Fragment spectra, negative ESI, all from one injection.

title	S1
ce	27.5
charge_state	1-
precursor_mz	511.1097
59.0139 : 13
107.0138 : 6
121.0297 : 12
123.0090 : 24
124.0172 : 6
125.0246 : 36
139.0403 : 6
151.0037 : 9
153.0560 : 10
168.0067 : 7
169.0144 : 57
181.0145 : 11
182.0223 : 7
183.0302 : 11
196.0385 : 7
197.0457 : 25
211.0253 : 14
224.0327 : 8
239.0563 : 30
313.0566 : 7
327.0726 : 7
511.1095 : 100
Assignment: Likely formula C22H24O14 ([M-H]-, ion C22H23O14-). Likely class: Tannins.
Peak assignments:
  59.0139 C2H3O2-
  121.0297 C7H5O2-
  124.0172 C6H4O3-•
  125.0246 C6H5O3-
  139.0403 C7H7O3-
  153.0560 C8H9O3-
  168.0067 C7H4O5-•
  169.0144 C7H5O5-
  181.0145 C8H5O5-
  182.0223 C8H6O5-•
  183.0302 C8H7O5-
  196.0385 C9H8O5-•
  197.0457 C9H9O5-
  211.0253 C9H7O6-
  224.0327 C10H8O6-•
  239.0563 C11H11O6-
  313.0566 C13H13O9- loss of C9H10O5
  327.0726 C14H15O9- loss of C8H8O5
  511.1095 precursor
Chance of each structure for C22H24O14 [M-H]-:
  COc1cc(C(=O)OCC2OC(OC(=O)c3cc(O)c(O)c(O)c3)C(O)C(O)C2O)cc(OC)c1O, p=12%
  not listed, p=88%

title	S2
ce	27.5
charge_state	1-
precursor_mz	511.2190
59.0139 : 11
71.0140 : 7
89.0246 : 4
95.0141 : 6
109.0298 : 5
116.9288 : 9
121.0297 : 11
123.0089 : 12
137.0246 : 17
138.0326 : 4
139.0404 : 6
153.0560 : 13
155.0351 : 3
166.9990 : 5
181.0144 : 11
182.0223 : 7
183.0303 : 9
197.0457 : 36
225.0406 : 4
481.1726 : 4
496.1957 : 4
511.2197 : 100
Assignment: Likely formula C25H36O11 ([M-H]-, ion C25H35O11-).
Peak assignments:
  59.0139 C2H3O2-
  71.0140 C3H3O2-
  89.0246 C3H5O3-
  95.0141 C5H3O2-
  109.0298 C6H5O2-
  121.0297 C7H5O2-
  137.0246 C7H5O3-
  139.0404 C7H7O3-
  153.0560 C8H9O3-
  155.0351 C7H7O4-
  181.0144 C8H5O5-
  182.0223 C8H6O5-•
  183.0303 C8H7O5-
  197.0457 C9H9O5-
  225.0406 C10H9O6-
  481.1726 C23H29O11- loss of C2H6
  496.1957 C24H32O11-•
  511.2197 precursor

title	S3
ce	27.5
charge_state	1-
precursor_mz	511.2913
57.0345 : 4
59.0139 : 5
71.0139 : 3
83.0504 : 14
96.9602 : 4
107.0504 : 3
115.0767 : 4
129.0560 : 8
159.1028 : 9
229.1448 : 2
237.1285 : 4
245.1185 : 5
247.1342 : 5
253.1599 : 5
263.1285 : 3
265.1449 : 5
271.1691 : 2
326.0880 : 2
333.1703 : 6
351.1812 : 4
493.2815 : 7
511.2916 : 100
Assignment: Likely formula C27H44O9 ([M-H]-, ion C27H43O9-).
Peak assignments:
  57.0345 C3H5O-
  59.0139 C2H3O2-
  71.0139 C3H3O2-
  83.0504 C5H7O-
  107.0504 C7H7O-
  115.0767 C6H11O2-
  129.0560 C6H9O3-
  159.1028 C8H15O3-
  229.1448 C12H21O4-
  237.1285 C17H17O-
  245.1185 C15H17O3-
  247.1342 C15H19O3-
  253.1599 C18H21O-
  263.1285 C15H19O4-
  265.1449 C15H21O4-
  333.1703 C19H25O5- loss of C8H18O4
  351.1812 C19H27O6- loss of C8H16O3
  493.2815 C27H41O8- loss of H2O
  511.2916 precursor
Chance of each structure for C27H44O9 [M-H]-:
  CC(C)(O)CCC(O)C(C)(O)C1CCC2(O)C3=CC(=O)C4(O)CC(O)C(O)C(O)C4(C)C3CCC12C, p=15%
  CC(C)(O)CCC(O)C(C)(O)C1CCC2(O)C3=CC(=O)C4(O)CC(O)C(O)CC4(C)C3C(O)CC12C, p=8%
  not listed, p=77%

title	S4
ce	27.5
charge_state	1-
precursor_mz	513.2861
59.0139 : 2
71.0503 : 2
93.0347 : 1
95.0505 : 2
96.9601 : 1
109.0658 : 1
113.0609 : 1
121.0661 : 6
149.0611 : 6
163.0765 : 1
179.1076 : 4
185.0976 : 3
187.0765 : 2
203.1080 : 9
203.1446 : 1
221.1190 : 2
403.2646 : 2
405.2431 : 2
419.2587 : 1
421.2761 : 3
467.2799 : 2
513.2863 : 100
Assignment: The ion is C30H41O7-.
Peak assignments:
  59.0139 C2H3O2-
  71.0503 C4H7O-
  93.0347 C6H5O-
  95.0505 C6H7O-
  109.0658 C7H9O-
  113.0609 C6H9O2-
  121.0661 C8H9O-
  149.0611 C9H9O2-
  163.0765 C10H11O2-
  179.1076 C11H15O2-
  185.0976 C13H13O-
  187.0765 C12H11O2-
  203.1080 C13H15O2-
  203.1446 C14H19O-
  221.1190 C13H17O3-
  403.2646 C28H35O2- loss of C2H6O5
  405.2431 C27H33O3- loss of C3H8O4
  419.2587 C28H35O3- loss of C2H6O4
  421.2761 C28H37O3- loss of C2H4O4
  467.2799 C29H39O5- loss of CH2O2
  513.2863 precursor

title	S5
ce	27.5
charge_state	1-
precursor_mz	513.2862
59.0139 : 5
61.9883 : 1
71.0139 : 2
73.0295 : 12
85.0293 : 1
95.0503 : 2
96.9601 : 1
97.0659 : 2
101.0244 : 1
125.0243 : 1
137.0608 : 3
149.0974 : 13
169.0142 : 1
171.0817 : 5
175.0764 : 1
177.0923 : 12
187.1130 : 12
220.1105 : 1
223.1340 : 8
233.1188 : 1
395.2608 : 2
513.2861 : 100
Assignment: The ion is C30H41O7-.
Peak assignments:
  59.0139 C2H3O2-
  71.0139 C3H3O2-
  73.0295 C3H5O2-
  85.0293 C4H5O2-
  95.0503 C6H7O-
  97.0659 C6H9O-
  101.0244 C4H5O3-
  125.0243 C6H5O3-
  137.0608 C8H9O2-
  149.0974 C10H13O-
  169.0142 C7H5O5-
  171.0817 C12H11O-
  175.0764 C11H11O2-
  177.0923 C11H13O2-
  187.1130 C13H15O-
  223.1340 C13H19O3-
  233.1188 C14H17O3-
  395.2608 C26H35O3- loss of C4H6O4
  513.2861 precursor

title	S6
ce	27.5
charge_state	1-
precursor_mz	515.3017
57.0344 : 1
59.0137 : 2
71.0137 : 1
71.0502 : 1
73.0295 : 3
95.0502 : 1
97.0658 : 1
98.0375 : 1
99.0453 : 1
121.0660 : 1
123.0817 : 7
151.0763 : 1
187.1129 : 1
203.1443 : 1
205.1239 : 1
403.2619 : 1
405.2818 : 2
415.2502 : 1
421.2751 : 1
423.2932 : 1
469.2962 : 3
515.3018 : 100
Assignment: The ion is C30H43O7-.
Peak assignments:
  57.0344 C3H5O-
  59.0137 C2H3O2-
  71.0137 C3H3O2-
  71.0502 C4H7O-
  73.0295 C3H5O2-
  95.0502 C6H7O-
  97.0658 C6H9O-
  99.0453 C5H7O2-
  121.0660 C8H9O-
  123.0817 C8H11O-
  151.0763 C9H11O2-
  187.1129 C13H15O-
  203.1443 C14H19O-
  205.1239 C13H17O2-
  405.2818 C28H37O2- loss of C2H6O5
  415.2502 C25H35O5- loss of C5H8O2
  421.2751 C28H37O3- loss of C2H6O4
  469.2962 C29H41O5- loss of CH2O2
  515.3018 precursor

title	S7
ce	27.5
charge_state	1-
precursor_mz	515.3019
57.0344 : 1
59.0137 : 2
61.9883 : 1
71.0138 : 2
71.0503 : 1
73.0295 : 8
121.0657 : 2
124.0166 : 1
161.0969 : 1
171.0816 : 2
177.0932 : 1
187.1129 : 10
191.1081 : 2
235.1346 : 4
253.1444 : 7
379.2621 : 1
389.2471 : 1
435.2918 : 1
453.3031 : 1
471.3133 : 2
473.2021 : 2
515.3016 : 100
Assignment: The ion is C30H43O7-.
Peak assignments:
  57.0344 C3H5O-
  59.0137 C2H3O2-
  71.0138 C3H3O2-
  71.0503 C4H7O-
  73.0295 C3H5O2-
  121.0657 C8H9O-
  124.0166 C6H4O3-•
  161.0969 C11H13O-
  171.0816 C12H11O-
  177.0932 C11H13O2-
  187.1129 C13H15O-
  191.1081 C12H15O2-
  235.1346 C14H19O3-
  253.1444 C14H21O4-
  435.2918 C29H39O3- loss of CH4O4
  453.3031 C29H41O4- loss of CH2O3
  471.3133 C29H43O5- loss of CO2
  515.3016 precursor

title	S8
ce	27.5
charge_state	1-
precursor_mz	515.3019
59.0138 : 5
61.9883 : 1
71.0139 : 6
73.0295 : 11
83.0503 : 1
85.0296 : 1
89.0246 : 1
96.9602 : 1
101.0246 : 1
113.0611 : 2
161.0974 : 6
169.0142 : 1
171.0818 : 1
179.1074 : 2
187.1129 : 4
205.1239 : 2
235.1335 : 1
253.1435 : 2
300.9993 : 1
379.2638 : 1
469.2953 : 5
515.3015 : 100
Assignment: The ion is C30H43O7-.
Peak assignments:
  59.0138 C2H3O2-
  71.0139 C3H3O2-
  73.0295 C3H5O2-
  83.0503 C5H7O-
  85.0296 C4H5O2-
  89.0246 C3H5O3-
  101.0246 C4H5O3-
  113.0611 C6H9O2-
  161.0974 C11H13O-
  169.0142 C7H5O5-
  171.0818 C12H11O-
  179.1074 C11H15O2-
  187.1129 C13H15O-
  205.1239 C13H17O2-
  235.1335 C14H19O3-
  379.2638 C26H35O2- loss of C4H8O5
  469.2953 C29H41O5- loss of CH2O2
  515.3015 precursor

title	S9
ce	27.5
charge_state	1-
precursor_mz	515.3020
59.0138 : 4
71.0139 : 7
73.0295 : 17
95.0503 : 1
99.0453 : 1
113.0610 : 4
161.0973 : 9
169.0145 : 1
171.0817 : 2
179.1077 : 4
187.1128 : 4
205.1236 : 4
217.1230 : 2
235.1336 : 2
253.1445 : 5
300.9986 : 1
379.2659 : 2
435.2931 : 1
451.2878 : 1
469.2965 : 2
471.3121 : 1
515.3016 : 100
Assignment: The ion is C30H43O7-.
Peak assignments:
  59.0138 C2H3O2-
  71.0139 C3H3O2-
  73.0295 C3H5O2-
  95.0503 C6H7O-
  99.0453 C5H7O2-
  113.0610 C6H9O2-
  161.0973 C11H13O-
  169.0145 C7H5O5-
  171.0817 C12H11O-
  179.1077 C11H15O2-
  187.1128 C13H15O-
  205.1236 C13H17O2-
  217.1230 C14H17O2-
  235.1336 C14H19O3-
  253.1445 C14H21O4-
  379.2659 C26H35O2- loss of C4H8O5
  451.2878 C29H39O4- loss of CH2O2 + H2O
  469.2965 C29H41O5- loss of CH2O2
  471.3121 C29H43O5- loss of CO2
  515.3016 precursor

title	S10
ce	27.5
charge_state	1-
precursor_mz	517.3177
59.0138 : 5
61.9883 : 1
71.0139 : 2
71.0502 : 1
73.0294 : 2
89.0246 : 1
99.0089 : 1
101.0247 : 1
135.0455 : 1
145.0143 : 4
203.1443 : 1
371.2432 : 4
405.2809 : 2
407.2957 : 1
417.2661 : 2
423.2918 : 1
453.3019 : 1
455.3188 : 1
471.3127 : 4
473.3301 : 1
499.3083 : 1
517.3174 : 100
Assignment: The ion is C30H45O7-.
Peak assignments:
  59.0138 C2H3O2-
  71.0139 C3H3O2-
  71.0502 C4H7O-
  73.0294 C3H5O2-
  89.0246 C3H5O3-
  99.0089 C4H3O3-
  101.0247 C4H5O3-
  135.0455 C8H7O2-
  145.0143 C5H5O5-
  203.1443 C14H19O-
  371.2432 C20H35O6- loss of C10H10O
  405.2809 C28H37O2- loss of C2H8O5
  407.2957 C28H39O2- loss of C2H6O5
  417.2661 C25H37O5- loss of C5H8O2
  423.2918 C28H39O3- loss of C2H6O4
  453.3019 C29H41O4- loss of CH2O2 + H2O
  455.3188 C29H43O4- loss of CH2O3
  471.3127 C29H43O5- loss of CH2O2
  499.3083 C30H43O6- loss of H2O
  517.3174 precursor

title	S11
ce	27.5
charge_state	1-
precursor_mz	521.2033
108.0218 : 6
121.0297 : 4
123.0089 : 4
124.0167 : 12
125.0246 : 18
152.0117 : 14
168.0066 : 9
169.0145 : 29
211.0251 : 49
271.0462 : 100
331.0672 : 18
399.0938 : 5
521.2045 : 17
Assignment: Likely formula C26H34O11 ([M-H]-, ion C26H33O11-). Likely class: Fatty Acyls.
Peak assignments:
  121.0297 C7H5O2-
  124.0167 C6H4O3-•
  125.0246 C6H5O3-
  152.0117 C7H4O4-•
  169.0145 C7H5O5-
  211.0251 C9H7O6-
  271.0462 C11H11O8-
  331.0672 C13H15O10- loss of C13H18O
  399.0938 C17H19O11- loss of C9H14
  521.2045 precursor
Chance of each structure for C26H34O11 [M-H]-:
  CC1=CC(=O)CC(C)(C)C1C=CC(C)OC1OC(COC(=O)c2cc(O)c(O)c(O)c2)C(O)C(O)C1O, p=23%
  not listed, p=77%

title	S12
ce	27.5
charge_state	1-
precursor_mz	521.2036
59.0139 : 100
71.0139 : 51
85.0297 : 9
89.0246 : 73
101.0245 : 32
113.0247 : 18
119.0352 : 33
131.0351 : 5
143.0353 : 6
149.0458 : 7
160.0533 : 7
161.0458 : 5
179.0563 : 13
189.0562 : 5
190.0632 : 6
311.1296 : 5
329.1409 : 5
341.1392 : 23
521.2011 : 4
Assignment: Likely formula C26H34O11 ([M-H]-, ion C26H33O11-). Likely class: Lignan glycosides.
Peak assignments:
  59.0139 C2H3O2-
  71.0139 C3H3O2-
  85.0297 C4H5O2-
  89.0246 C3H5O3-
  101.0245 C4H5O3-
  113.0247 C5H5O3-
  119.0352 C4H7O4-
  131.0351 C5H7O4-
  143.0353 C6H7O4-
  149.0458 C5H9O5-
  161.0458 C6H9O5-
  179.0563 C6H11O6-
  189.0562 C11H9O3-
  311.1296 C19H19O4-
  329.1409 C19H21O5- loss of C7H12O6
  341.1392 C20H21O5- loss of C6H12O6
  521.2011 precursor

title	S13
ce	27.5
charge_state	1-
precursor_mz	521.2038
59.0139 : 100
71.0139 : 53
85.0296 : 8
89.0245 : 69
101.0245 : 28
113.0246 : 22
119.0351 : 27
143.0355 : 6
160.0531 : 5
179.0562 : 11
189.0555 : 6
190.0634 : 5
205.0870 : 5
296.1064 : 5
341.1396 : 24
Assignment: Likely formula C26H34O11 ([M-H]-, ion C26H33O11-). Likely class: Lignan glycosides.
Peak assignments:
  59.0139 C2H3O2-
  71.0139 C3H3O2-
  85.0296 C4H5O2-
  89.0245 C3H5O3-
  101.0245 C4H5O3-
  113.0246 C5H5O3-
  119.0351 C4H7O4-
  143.0355 C6H7O4-
  179.0562 C6H11O6-
  189.0555 C11H9O3-
  205.0870 C12H13O3-
  341.1396 C20H21O5- loss of C6H12O6

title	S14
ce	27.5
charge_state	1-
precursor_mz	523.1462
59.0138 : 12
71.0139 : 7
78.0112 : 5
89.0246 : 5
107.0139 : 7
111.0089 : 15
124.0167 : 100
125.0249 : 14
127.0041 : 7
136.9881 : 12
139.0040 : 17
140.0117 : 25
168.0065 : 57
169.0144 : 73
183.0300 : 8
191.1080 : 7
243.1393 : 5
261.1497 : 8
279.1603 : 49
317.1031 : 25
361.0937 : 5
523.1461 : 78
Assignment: Likely formula C24H28O13 ([M-H]-, ion C24H27O13-).
Peak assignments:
  59.0138 C2H3O2-
  71.0139 C3H3O2-
  89.0246 C3H5O3-
  111.0089 C5H3O3-
  124.0167 C6H4O3-•
  125.0249 C6H5O3-
  127.0041 C5H3O4-
  140.0117 C6H4O4-•
  168.0065 C7H4O5-•
  169.0144 C7H5O5-
  183.0300 C8H7O5-
  191.1080 C12H15O2-
  243.1393 C16H19O2-
  261.1497 C16H21O3-
  279.1603 C16H23O4-
  317.1031 C17H17O6-
  361.0937 C18H17O8- loss of C6H10O5
  523.1461 precursor

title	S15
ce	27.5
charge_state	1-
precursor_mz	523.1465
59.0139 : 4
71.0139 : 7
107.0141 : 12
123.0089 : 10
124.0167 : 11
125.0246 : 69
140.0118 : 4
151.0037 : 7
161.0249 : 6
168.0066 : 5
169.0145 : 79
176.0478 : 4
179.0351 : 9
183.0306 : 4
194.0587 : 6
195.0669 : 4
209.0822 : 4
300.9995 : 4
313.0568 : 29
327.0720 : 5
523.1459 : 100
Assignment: Likely formula C24H28O13 ([M-H]-, ion C24H27O13-).
Peak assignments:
  59.0139 C2H3O2-
  71.0139 C3H3O2-
  124.0167 C6H4O3-•
  125.0246 C6H5O3-
  161.0249 C9H5O3-
  169.0145 C7H5O5-
  179.0351 C9H7O4-
  183.0306 C8H7O5-
  195.0669 C10H11O4-
  209.0822 C11H13O4-
  313.0568 C13H13O9-
  327.0720 C14H15O9- loss of C10H12O4
  523.1459 precursor
Chance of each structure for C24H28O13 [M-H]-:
  COc1cc(C=CCO)cc(OC)c1OC1OC(COC(=O)c2cc(O)c(O)c(O)c2)C(O)C(O)C1O (in silico), p=13%
  not listed, p=87%

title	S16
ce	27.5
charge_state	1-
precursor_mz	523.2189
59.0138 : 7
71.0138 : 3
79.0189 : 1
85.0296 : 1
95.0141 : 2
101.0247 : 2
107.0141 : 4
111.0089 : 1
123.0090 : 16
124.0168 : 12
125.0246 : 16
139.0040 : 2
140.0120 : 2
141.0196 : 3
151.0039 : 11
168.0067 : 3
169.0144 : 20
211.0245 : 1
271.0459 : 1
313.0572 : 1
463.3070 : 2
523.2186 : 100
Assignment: C26H36O11, [M-H]-, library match (level 2). SMILES CC1=CC(=O)CC(C)(C)C1CCC(C)OC1OC(COC(=O)c2cc(O)c(O)c(O)c2)C(O)C(O)C1O A positional isomer or stereoisomer could give the same spectrum. Belongs to Fatty Acyls.
Peak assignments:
  59.0138 C2H3O2-
  71.0138 C3H3O2-
  79.0189 C5H3O-
  85.0296 C4H5O2-
  95.0141 C5H3O2-
  101.0247 C4H5O3-
  111.0089 C5H3O3-
  124.0168 C6H4O3-•
  125.0246 C6H5O3-
  141.0196 C6H5O4-
  168.0067 C7H4O5-•
  169.0144 C7H5O5-
  211.0245 C9H7O6-
  523.2186 precursor

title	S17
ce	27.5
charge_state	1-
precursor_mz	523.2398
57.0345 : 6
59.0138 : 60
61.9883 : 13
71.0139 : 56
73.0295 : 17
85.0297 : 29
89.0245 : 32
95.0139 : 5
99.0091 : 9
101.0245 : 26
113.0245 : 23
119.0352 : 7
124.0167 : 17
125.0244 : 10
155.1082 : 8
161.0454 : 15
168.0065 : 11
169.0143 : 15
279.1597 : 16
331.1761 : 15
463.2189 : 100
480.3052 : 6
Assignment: The ion is C23H39O13-.
Peak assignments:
  57.0345 C3H5O-
  59.0138 C2H3O2-
  71.0139 C3H3O2-
  73.0295 C3H5O2-
  85.0297 C4H5O2-
  89.0245 C3H5O3-
  95.0139 C5H3O2-
  99.0091 C4H3O3-
  101.0245 C4H5O3-
  113.0245 C5H5O3-
  119.0352 C4H7O4-
  124.0167 C6H4O3-•
  125.0244 C6H5O3-
  155.1082 C9H15O2-
  161.0454 C6H9O5-
  168.0065 C7H4O5-•
  169.0143 C7H5O5-
  279.1597 C16H23O4-
  331.1761 C16H27O7- loss of C7H12O6
  463.2189 C21H35O11- loss of C2H4O2

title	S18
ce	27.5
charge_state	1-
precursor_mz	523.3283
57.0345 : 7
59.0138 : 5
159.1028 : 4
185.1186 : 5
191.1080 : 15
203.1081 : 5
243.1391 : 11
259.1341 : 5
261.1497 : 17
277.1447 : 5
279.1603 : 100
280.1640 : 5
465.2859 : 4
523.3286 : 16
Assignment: Likely formula C29H48O8 ([M-H]-, ion C29H47O8-). Likely class: Steroids and steroid derivatives.
Peak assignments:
  57.0345 C3H5O-
  59.0138 C2H3O2-
  159.1028 C8H15O3-
  185.1186 C10H17O3-
  191.1080 C12H15O2-
  203.1081 C13H15O2-
  243.1391 C16H19O2-
  259.1341 C16H19O3-
  261.1497 C16H21O3-
  277.1447 C16H21O4-
  279.1603 C16H23O4-
  465.2859 C26H41O7- loss of C3H6O
  523.3286 precursor

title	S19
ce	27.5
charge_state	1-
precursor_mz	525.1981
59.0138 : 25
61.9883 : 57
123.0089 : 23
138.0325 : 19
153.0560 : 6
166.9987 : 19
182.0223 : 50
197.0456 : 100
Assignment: The ion is C25H33O12-.
Peak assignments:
  59.0138 C2H3O2-
  138.0325 C7H6O3-•
  153.0560 C8H9O3-
  182.0223 C8H6O5-•
  197.0456 C9H9O5-

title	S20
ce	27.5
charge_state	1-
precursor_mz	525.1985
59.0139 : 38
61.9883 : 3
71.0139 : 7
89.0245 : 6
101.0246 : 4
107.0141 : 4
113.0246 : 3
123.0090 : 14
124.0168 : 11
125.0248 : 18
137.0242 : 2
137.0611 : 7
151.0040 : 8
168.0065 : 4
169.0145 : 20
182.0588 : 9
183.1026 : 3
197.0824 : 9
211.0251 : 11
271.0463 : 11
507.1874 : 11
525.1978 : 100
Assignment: Likely formula C25H34O12 ([M-H]-, ion C25H33O12-).
Peak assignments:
  59.0139 C2H3O2-
  71.0139 C3H3O2-
  89.0245 C3H5O3-
  101.0246 C4H5O3-
  113.0246 C5H5O3-
  124.0168 C6H4O3-•
  125.0248 C6H5O3-
  137.0242 C7H5O3-
  137.0611 C8H9O2-
  168.0065 C7H4O5-•
  169.0145 C7H5O5-
  182.0588 C9H10O4-•
  183.1026 C10H15O3-
  197.0824 C10H13O4-
  211.0251 C9H7O6-
  271.0463 C11H11O8-
  507.1874 C25H31O11- loss of H2O
  525.1978 precursor

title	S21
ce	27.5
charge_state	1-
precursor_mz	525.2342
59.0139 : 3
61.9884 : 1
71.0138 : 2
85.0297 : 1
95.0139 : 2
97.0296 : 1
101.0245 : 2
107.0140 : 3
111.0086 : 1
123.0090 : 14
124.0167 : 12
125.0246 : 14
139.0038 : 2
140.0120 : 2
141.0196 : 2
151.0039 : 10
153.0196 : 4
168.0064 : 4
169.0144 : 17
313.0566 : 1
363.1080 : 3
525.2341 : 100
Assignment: Likely formula C26H38O11 ([M-H]-, ion C26H37O11-).
Peak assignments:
  59.0139 C2H3O2-
  71.0138 C3H3O2-
  85.0297 C4H5O2-
  95.0139 C5H3O2-
  97.0296 C5H5O2-
  101.0245 C4H5O3-
  111.0086 C5H3O3-
  124.0167 C6H4O3-•
  125.0246 C6H5O3-
  140.0120 C6H4O4-•
  141.0196 C6H5O4-
  153.0196 C7H5O4-
  168.0064 C7H4O5-•
  169.0144 C7H5O5-
  313.0566 C13H13O9-
  363.1080 C18H19O8- loss of C8H18O3
  525.2341 precursor

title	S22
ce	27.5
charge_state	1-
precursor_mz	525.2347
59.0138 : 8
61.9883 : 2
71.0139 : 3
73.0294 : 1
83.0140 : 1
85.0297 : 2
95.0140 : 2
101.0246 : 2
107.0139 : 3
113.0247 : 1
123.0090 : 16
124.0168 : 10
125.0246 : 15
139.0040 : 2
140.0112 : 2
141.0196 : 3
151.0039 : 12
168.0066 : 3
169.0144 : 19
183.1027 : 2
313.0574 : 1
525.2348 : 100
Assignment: The ion is C26H37O11-.
Peak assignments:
  59.0138 C2H3O2-
  71.0139 C3H3O2-
  73.0294 C3H5O2-
  83.0140 C4H3O2-
  85.0297 C4H5O2-
  95.0140 C5H3O2-
  101.0246 C4H5O3-
  113.0247 C5H5O3-
  124.0168 C6H4O3-•
  125.0246 C6H5O3-
  140.0112 C6H4O4-•
  141.0196 C6H5O4-
  168.0066 C7H4O5-•
  169.0144 C7H5O5-
  183.1027 C10H15O3-
  313.0574 C13H13O9-
  525.2348 precursor

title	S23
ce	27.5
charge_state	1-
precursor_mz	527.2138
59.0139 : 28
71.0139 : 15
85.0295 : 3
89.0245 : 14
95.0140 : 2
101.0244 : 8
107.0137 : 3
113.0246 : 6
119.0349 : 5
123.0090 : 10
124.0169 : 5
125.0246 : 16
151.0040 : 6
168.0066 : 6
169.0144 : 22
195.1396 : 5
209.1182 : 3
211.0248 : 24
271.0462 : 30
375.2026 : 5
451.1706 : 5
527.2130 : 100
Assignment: Likely formula C25H36O12 ([M-H]-, ion C25H35O12-).
Peak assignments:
  59.0139 C2H3O2-
  71.0139 C3H3O2-
  85.0295 C4H5O2-
  89.0245 C3H5O3-
  95.0140 C5H3O2-
  101.0244 C4H5O3-
  113.0246 C5H5O3-
  119.0349 C4H7O4-
  124.0169 C6H4O3-•
  125.0246 C6H5O3-
  168.0066 C7H4O5-•
  169.0144 C7H5O5-
  195.1396 C12H19O2-
  209.1182 C12H17O3-
  211.0248 C9H7O6-
  271.0462 C11H11O8-
  375.2026 C18H31O8- loss of C7H4O4
  527.2130 precursor

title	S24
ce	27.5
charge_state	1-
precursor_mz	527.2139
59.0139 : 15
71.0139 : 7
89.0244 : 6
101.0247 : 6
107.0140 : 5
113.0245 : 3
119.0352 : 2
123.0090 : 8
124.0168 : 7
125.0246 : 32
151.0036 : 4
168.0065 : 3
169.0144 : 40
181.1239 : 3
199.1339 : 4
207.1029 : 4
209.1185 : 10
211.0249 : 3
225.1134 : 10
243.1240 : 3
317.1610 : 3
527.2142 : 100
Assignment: Likely formula C25H36O12 ([M-H]-, ion C25H35O12-).
Peak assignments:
  59.0139 C2H3O2-
  71.0139 C3H3O2-
  89.0244 C3H5O3-
  101.0247 C4H5O3-
  113.0245 C5H5O3-
  119.0352 C4H7O4-
  124.0168 C6H4O3-•
  125.0246 C6H5O3-
  169.0144 C7H5O5-
  181.1239 C11H17O2-
  199.1339 C11H19O3-
  207.1029 C12H15O3-
  209.1185 C12H17O3-
  211.0249 C9H7O6-
  225.1134 C12H17O4-
  243.1240 C12H19O5-
  317.1610 C15H25O7-
  527.2142 precursor

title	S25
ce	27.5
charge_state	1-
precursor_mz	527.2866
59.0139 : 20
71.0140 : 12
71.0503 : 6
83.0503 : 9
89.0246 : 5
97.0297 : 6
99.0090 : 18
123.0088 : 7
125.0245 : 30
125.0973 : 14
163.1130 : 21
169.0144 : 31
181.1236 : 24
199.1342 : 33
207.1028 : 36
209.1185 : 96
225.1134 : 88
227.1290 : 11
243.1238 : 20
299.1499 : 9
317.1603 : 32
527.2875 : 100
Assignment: The ion is C27H43O10-.
Peak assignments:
  59.0139 C2H3O2-
  71.0140 C3H3O2-
  71.0503 C4H7O-
  83.0503 C5H7O-
  89.0246 C3H5O3-
  97.0297 C5H5O2-
  99.0090 C4H3O3-
  125.0245 C6H5O3-
  125.0973 C8H13O-
  163.1130 C11H15O-
  169.0144 C7H5O5-
  181.1236 C11H17O2-
  199.1342 C11H19O3-
  207.1028 C12H15O3-
  209.1185 C12H17O3-
  225.1134 C12H17O4-
  227.1290 C12H19O4-
  243.1238 C12H19O5-
  299.1499 C15H23O6-
  317.1603 C15H25O7-
  527.2875 precursor

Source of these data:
Source given for the study: Stachyurus yunnanensis
Acquired on: Q Exactive
Data set: Reference metabolome of Stachyurus yunnanensis, several tissues, redundant spectra removed
